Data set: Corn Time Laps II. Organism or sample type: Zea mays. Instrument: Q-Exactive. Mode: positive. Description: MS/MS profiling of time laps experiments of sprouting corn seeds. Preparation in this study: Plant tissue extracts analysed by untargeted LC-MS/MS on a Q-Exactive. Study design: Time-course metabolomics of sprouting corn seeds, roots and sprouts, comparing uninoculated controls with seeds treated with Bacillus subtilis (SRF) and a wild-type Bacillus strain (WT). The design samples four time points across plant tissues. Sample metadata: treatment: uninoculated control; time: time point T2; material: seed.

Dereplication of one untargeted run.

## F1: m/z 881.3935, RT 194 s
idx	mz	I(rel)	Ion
1	177.0547	100	C10H9O3+
2	265.1544	43	C14H21N2O3+
3	463.1838	25
4	441.2021	25	C24H29N2O6+
5	145.0284	16	C9H5O2+
6	248.1283	6	C14H18NO3+
7	291.1348	4	C15H19N2O4+
8	86.0967	4
Identity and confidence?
Composition C48H57N4O12+; not identified further.
Possible structures for C24H28N2O6 [2M+H]+ (probability): Diferuloyl putrescine, COc1cc(C=CC(=O)NCCCCNC(=O)C=Cc2ccc(O)c(OC)c2)ccc1O 30%; none of these 70%

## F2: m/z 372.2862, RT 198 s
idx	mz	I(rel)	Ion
1	86.0965	100	C5H12N+
2	199.1805	54	C11H23N2O+ (C8H15NO3 lost)
3	146.1176	27	C7H16NO2+
4	227.1755	21	C12H23N2O2+ (C7H15NO2 lost)
5	259.2013	7	C13H27N2O3+ (C6H11NO lost)
What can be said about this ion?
Ion C19H38N3O4+, likely [M+H]+ of C19H37N3O4; structure open.

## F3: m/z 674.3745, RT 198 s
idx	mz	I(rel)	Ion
1	283.2416	100	C21H31+
2	85.0285	30	C4H5O2+
3	141.0182	26	C6H5O4+
4	145.0496	22	C6H9O4+
5	187.1481	19	C14H19+
6	301.2520	15	C21H33O+
7	159.1169	14	C12H15+
8	161.1325	13	C12H17+
9	257.2265	11	C19H29+
10	147.1168	11	C11H15+
11	201.1637	11	C15H21+
12	175.1482	11	C13H19+
13	173.1325	11	C13H17+
14	127.0390	10	C6H7O3+
15	97.0285	9	C5H5O2+
16	149.1325	9	C11H17+
17	135.1168	8	C10H15+
18	123.1168	8	C9H15+
19	109.1013	7	C8H13+
20	97.1011	6	C7H13+
21	165.1277	6	C11H17O+
22	133.1011	6	C10H13+
23	145.1009	5	C11H13+
24	95.0856	5	C7H11+
25	159.0288	5	C6H7O5+
26	121.1012	5	C9H13+
27	81.0700	4	C6H9+
28	163.0599	4	C6H11O5+
29	199.1481	4
30	227.1796	3
31	107.0855	3
32	447.3484	3
33	105.0700	3
34	119.0857	3
35	93.0699	2
36	213.1630	2
Identity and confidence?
Ion C33H56NO13+, likely [M+NH4]+ of C33H52O13; structure open.

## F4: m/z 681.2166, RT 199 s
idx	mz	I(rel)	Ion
1	663.2052	100	C33H36NaO13+ (H2O lost)
2	456.1390	67	C22H25NaO9+•
3	681.2162	54	precursor
4	256.0703	30	C13H13NaO4+•
5	205.0472	15	C9H10NaO4+
6	230.0550	13	C11H11NaO4+•
7	441.1161	11
8	285.0723	8	C14H14NaO5+
9	401.1198	8	C19H22NaO8+
10	225.0516	8	C12H10NaO3+
11	409.1252	7	C21H22NaO7+
12	219.0652	7	C12H11O4+
13	241.0477	7	C12H10NaO4+
14	439.1357	6	C22H24NaO8+
15	257.0788	6	C13H14NaO4+
16	231.0632	6	C11H12NaO4+
17	457.1464	5	C22H26NaO9+
18	86.0966	5
19	203.0705	5	C12H11O3+
20	217.0477	5	C10H10NaO4+
21	303.0838	4	C14H16NaO6+
22	248.0663	4
23	438.1310	4
24	120.0811	3
25	204.0402	3
26	255.0632	2
27	437.1197	2
Identity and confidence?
Ion C33H38NaO14+, likely [M+Na]+ of C33H38O14; structure open.

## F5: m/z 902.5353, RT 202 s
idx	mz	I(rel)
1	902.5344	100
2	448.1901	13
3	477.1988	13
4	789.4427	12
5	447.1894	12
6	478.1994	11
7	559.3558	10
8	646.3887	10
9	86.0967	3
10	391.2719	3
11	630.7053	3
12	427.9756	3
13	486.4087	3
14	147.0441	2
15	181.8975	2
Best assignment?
No confident match or formula.

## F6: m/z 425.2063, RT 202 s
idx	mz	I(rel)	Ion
1	177.0546	100	C10H9O3+
2	147.0440	39	C9H7O2+
3	249.1595	34	C14H21N2O2+ (C10H8O3 lost)
4	279.1697	26	C15H23N2O3+ (C9H6O2 lost)
5	145.0285	23	C9H5O2+
6	86.0966	9	C5H12N+
7	425.2035	8	precursor
8	231.1384	4	C15H19O2+ (C9H10N2O3 lost)
9	368.1914	4
10	213.1267	4
11	103.1229	2
12	362.2328	2
Best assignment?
Ion C24H29N2O5+, likely [M+H]+ of C24H28N2O5; structure open.
Possible structures for C24H28N2O5 [M+H]+ (probability): COc1cc(C=CC(=O)NCCCCCNC(=O)C=Cc2ccc(O)cc2)ccc1O (in silico) 22%; none of these 78%

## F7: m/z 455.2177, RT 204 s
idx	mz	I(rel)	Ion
1	177.0547	100	C10H9O3+
2	279.1699	35	C15H23N2O3+ (C10H8O3 lost)
3	145.0284	24	C9H5O2+
4	455.2142	4	precursor
5	117.0335	3
6	86.0965	3
What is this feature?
Ion C25H31N2O6+, likely [M+H]+ of C25H30N2O6; structure open. Likely class: Cinnamic acids and derivatives.
Possible structures for C25H30N2O6 [M+H]+ (probability): COc1cc(C=CC(=O)NCCCCCNC(=O)C=Cc2ccc(O)c(OC)c2)ccc1O (in silico) 21%; none of these 79%

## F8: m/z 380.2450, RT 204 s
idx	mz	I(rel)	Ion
1	231.1379	100	C15H19O2+ (C6H15NO3 lost)
2	213.1275	81
3	185.1325	44	C14H17+ (C7H17NO5 lost)
4	185.0963	33	C13H13O+ (C8H21NO4 lost)
5	86.0966	29	C5H12N+
6	105.0334	20	C7H5O+
7	119.0857	19	C9H11+
8	203.1431	15	C14H19O+ (C7H15NO4 lost)
9	362.2336	15	C21H32NO4+ (H2O lost)
10	132.1019	13	C6H14NO2+
11	344.2222	12	C21H30NO3+ (2 H2O lost)
12	143.0852	7	C11H11+
13	131.0853	7	C10H11+
14	157.1008	6	C12H13+
15	107.0856	6	C8H11+
16	121.1010	6	C9H13+
17	91.0541	5	C7H7+
18	316.2284	5	C20H30NO2+ (CH2O2 + H2O lost)
19	107.0490	4
20	263.1377	4
21	105.0693	3
22	254.1459	3
23	179.1944	3
24	120.0810	3
25	81.0701	3
26	117.0699	3
27	87.0049	3
Annotation?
Ion C21H34NO5+, likely [M+H]+ of C21H33NO5; structure open.

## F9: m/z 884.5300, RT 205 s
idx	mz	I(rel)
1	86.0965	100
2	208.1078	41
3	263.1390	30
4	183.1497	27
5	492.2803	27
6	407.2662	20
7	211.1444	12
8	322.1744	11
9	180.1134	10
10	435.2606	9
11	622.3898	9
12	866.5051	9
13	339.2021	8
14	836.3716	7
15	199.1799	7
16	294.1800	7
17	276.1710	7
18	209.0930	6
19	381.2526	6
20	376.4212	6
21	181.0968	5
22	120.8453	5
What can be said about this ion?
No annotation.

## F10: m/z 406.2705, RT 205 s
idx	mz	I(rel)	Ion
1	86.0965	100	C5H12N+
2	180.1020	53	C10H14NO2+
3	199.1805	53	C11H23N2O+
4	120.0808	48	C8H10N+
5	227.1754	18	C12H23N2O2+ (C10H13NO2 lost)
6	233.1649	9	C14H21N2O+ (C8H15NO3 lost)
7	293.1851	6	C16H25N2O3+ (C6H11NO lost)
8	146.1176	4
9	261.1605	2
Best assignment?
Ion C22H36N3O4+, likely [M+H]+ of C22H35N3O4; structure open.
Possible structures for C22H35N3O4 [M+H]+ (probability): COC(=O)C(Cc1ccccc1)NC(=O)C(CC(C)C)NC(=O)C(N)CC(C)C (in silico) 19%; none of these 81%

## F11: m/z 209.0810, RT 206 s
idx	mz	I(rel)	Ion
1	177.0547	100	C10H9O3+ (CH4O lost)
2	149.0598	70	C9H9O2+ (C2H4O2 lost)
3	145.0284	52	C9H5O2+ (C2H8O2 lost)
4	121.0648	39	C8H9O+ (C3H4O3 lost)
5	106.0413	30	C7H6O+•
6	93.0336	17	C6H5O+ (C5H8O3 lost)
7	153.0909	14	C9H13O2+ (C2O2 lost)
8	181.0852	12	C10H13O3+ (CO lost)
9	91.0542	11	C7H7+ (C4H6O4 lost)
10	125.0600	10	C7H9O2+ (C4H4O2 lost)
11	209.0803	10	precursor
12	93.0699	9	C7H9+ (C4H4O4 lost)
13	103.0541	9	C8H7+ (C3H6O4 lost)
14	117.0335	8	C8H5O+ (C3H8O3 lost)
15	85.0285	5	C4H5O2+ (C7H8O2 lost)
16	134.0362	3
17	95.0490	3
18	97.0647	3
19	137.0598	3
20	163.0752	3
21	139.0756	3
22	75.0444	3
23	191.0696	2
What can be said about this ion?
Composition C11H13O4+; not identified further.

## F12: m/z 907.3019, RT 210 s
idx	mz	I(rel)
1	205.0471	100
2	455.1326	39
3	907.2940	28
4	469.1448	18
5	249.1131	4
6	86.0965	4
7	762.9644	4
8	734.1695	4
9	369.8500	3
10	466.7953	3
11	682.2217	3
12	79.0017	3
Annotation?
Not annotated.

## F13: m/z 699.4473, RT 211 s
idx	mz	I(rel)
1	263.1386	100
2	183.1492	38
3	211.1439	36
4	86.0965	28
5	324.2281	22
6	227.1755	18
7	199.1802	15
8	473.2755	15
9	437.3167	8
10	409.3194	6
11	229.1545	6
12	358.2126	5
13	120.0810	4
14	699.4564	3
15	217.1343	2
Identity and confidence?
No confident match or formula.

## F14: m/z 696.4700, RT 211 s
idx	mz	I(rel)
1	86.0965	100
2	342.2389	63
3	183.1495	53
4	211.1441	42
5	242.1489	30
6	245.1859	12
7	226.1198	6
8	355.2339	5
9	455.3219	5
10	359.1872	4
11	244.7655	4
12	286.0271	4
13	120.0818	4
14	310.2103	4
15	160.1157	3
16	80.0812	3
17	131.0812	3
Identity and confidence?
No confident match or formula.

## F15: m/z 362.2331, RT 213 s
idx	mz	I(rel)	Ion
1	213.1274	100	C15H17O+ (C6H15NO3 lost)
2	185.1325	73	C14H17+ (C7H15NO4 lost)
3	107.0855	68	C8H11+
4	143.0856	53	C11H11+
5	107.0492	36	C7H7O+
6	86.0965	27	C5H12N+
7	203.1432	25	C14H19O+ (C7H13NO3 lost)
8	157.1012	21	C12H13+
9	105.0699	16	C8H9+
10	91.0543	12	C7H7+
11	119.0853	11	C9H11+
12	238.1441	11	C13H20NO3+ (C8H12O lost)
13	344.2213	10	C21H30NO3+ (H2O lost)
14	161.1323	8	C12H17+
15	119.0489	7	C8H7O+
16	231.1375	7	C15H19O2+ (C6H13NO2 lost)
17	105.0334	7	C7H5O+
18	129.0698	7	C10H9+
19	132.1016	6	C6H14NO2+
20	189.1267	6	C13H17O+ (C8H15NO3 lost)
21	93.0698	6	C7H9+
22	145.1012	6	C11H13+
23	298.2151	6	C20H28NO+ (CH2O2 + H2O lost)
24	79.0544	6	C6H7+
25	129.0182	3
26	185.0964	3
27	131.0853	3
28	128.0622	3
29	81.0334	2
30	133.0648	2
31	175.1467	2
32	116.0702	2
33	171.1164	2
34	192.1389	2
Best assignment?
Composition C21H32NO4+; not identified further.

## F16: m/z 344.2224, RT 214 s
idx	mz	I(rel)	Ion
1	213.1274	100	C15H17O+ (C6H13NO2 lost)
2	185.1325	60	C14H17+ (C7H13NO3 lost)
3	143.0854	52	C11H11+
4	107.0856	35	C8H11+
5	157.1011	26	C12H13+ (C9H17NO3 lost)
6	107.0489	24	C7H7O+
7	105.0699	11	C8H9+
8	105.0336	11	C7H5O+
9	86.0964	11	C5H12N+
10	129.0698	11	C10H9+
11	93.0698	7	C7H9+
12	119.0849	4
13	298.2167	4
14	171.1157	4
15	79.0545	4
16	229.8364	3
17	299.3357	3
18	160.8246	3
19	185.0965	3
Which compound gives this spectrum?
Composition C21H30NO3+; not identified further.

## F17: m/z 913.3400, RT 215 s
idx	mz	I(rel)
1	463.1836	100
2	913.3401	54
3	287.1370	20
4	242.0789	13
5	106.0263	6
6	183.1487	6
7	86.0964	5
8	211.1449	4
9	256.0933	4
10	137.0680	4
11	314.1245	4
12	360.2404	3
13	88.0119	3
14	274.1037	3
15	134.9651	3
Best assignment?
Unassigned.

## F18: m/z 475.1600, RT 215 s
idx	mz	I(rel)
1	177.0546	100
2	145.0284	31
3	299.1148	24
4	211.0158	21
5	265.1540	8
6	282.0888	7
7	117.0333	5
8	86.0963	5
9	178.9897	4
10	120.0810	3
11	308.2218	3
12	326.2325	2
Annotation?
Not annotated.
